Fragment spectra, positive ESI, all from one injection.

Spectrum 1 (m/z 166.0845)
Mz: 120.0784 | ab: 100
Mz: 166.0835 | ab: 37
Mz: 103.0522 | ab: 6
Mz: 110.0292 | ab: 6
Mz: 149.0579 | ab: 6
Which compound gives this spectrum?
Composition C9H12NO2+; not identified further. Class: Carboxylic acids and derivatives. Retention time: 38 s.
Peaks: 166.0835 = C9H12NO2+ (precursor); 149.0579 = C9H9O2+ (loss of NH3); 120.0784 = C8H10N+ (loss of CH2O2); 103.0522 = C8H7+ (loss of CH5NO2)

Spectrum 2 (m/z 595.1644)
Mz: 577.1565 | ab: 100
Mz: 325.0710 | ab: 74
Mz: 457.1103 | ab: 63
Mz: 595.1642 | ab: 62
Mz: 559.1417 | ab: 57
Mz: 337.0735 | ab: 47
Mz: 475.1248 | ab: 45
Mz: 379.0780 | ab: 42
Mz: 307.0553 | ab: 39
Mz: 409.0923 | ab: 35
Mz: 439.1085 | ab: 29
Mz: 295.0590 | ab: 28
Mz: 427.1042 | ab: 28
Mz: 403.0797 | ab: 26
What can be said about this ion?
Level 3: C27H30O15 | [M+H]+ | Vicenin 2 or isomer | O=c1cc(-c2ccc(O)cc2)oc2c(C3OC(CO)C(O)C(O)C3O)c(O)c(C3OC(CO)C(O)C(O)C3O)c(O)c12. Class: Phenylpropanoids and polyketides > Flavonoids. Retention time: 151 s.
Peaks: 595.1642 = C27H31O15+ (precursor); 577.1565 = C27H29O14+ (loss of H2O); 559.1417 = C27H27O13+ (loss of 2 H2O); 475.1248 = C23H23O11+; 457.1103 = C23H21O10+; 439.1085 = C16H23O14+; 409.0923 = C15H21O13+; 337.0735 = C12H17O11+; 295.0590 = C17H11O5+

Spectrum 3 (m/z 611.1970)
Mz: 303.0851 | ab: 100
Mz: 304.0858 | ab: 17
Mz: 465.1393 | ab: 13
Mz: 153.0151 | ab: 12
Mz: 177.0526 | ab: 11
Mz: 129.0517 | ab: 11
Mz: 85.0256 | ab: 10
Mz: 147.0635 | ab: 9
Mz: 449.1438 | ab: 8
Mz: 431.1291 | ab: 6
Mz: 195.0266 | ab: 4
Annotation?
Neutral formula C28H34O15 ([M+H]+); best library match Hesperidin, SMILES C(OC1OC(C)C(O)C(O)C1O)C1OC(Oc2cc(O)c3c(c2)OC(c2ccc(OC)c(O)c2)CC3=O)C(O)C(O)C1O. Ambiguous: 7-[(2-O-alpha-L-Rhamnopyranosyl-beta-D-glucopyranosyl)oxy]-4',5-dihydroxy-3'-methoxyflavanone (COc1cc(C2CC(=O)c3c(O)cc(OC4OC(CO)C(O)C(O)C4OC4OC(C)C(O)C(O)C4O)cc3O2)ccc1O) fits too. Compound class: Phenylpropanoids and polyketides > Flavonoids. Retention time: 188 s.
Peaks: 465.1393 = C22H25O11+; 449.1438 = C22H25O10+; 431.1291 = C22H23O9+; 303.0851 = C16H15O6+; 195.0266 = C9H7O5+; 177.0526 = C10H9O3+; 147.0635 = C6H11O4+

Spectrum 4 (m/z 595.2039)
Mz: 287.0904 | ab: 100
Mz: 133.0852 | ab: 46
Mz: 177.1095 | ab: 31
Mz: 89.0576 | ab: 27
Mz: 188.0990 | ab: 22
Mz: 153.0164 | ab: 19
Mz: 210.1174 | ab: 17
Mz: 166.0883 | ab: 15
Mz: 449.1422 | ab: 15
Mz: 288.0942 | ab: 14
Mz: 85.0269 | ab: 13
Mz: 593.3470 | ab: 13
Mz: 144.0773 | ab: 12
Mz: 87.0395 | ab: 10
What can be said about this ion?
Composition C28H35O14+; not identified further. Class: Flavonoids. Retention time: 213 s.
Peaks: 449.1422 = C22H25O10+; 287.0904 = C16H15O5+; 177.1095 = C8H17O4+; 153.0164 = C7H5O4+; 89.0576 = C4H9O2+; 85.0269 = C4H5O2+

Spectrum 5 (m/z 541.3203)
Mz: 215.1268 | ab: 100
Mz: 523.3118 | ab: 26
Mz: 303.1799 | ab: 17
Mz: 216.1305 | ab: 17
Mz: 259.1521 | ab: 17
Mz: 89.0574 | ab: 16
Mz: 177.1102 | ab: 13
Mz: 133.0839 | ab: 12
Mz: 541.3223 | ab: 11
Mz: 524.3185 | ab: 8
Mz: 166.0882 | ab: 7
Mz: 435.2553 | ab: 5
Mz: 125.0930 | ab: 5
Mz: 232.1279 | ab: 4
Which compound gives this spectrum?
Ion C25H49O12+, likely [M+H]+ of C25H48O12; structure open. Retention time: 228 s.
Peaks: 541.3223 = C25H49O12+ (precursor); 523.3118 = C25H47O11+ (loss of H2O); 435.2553 = C21H39O9+; 303.1799 = C15H27O6+; 259.1521 = C13H23O5+; 215.1268 = C11H19O4+; 177.1102 = C8H17O4+; 89.0574 = C4H9O2+
Ranked candidates for C25H48O12 [M+H]+: 0.19 O=C(O)CCCCCCCC(=O)OCCOCCOCCOCCOCCOCCOCCOCCO (in silico); 0.81 none of these

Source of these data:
Organism or sample type: Homo sapiens
Instrument: maXis impact HD
Preparation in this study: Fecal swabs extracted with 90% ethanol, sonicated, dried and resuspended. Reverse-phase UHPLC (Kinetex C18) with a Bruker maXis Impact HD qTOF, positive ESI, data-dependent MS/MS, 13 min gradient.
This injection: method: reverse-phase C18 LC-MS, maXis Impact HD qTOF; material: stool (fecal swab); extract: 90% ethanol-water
Title: American Gut Phase 1 - Metabolomics
Repository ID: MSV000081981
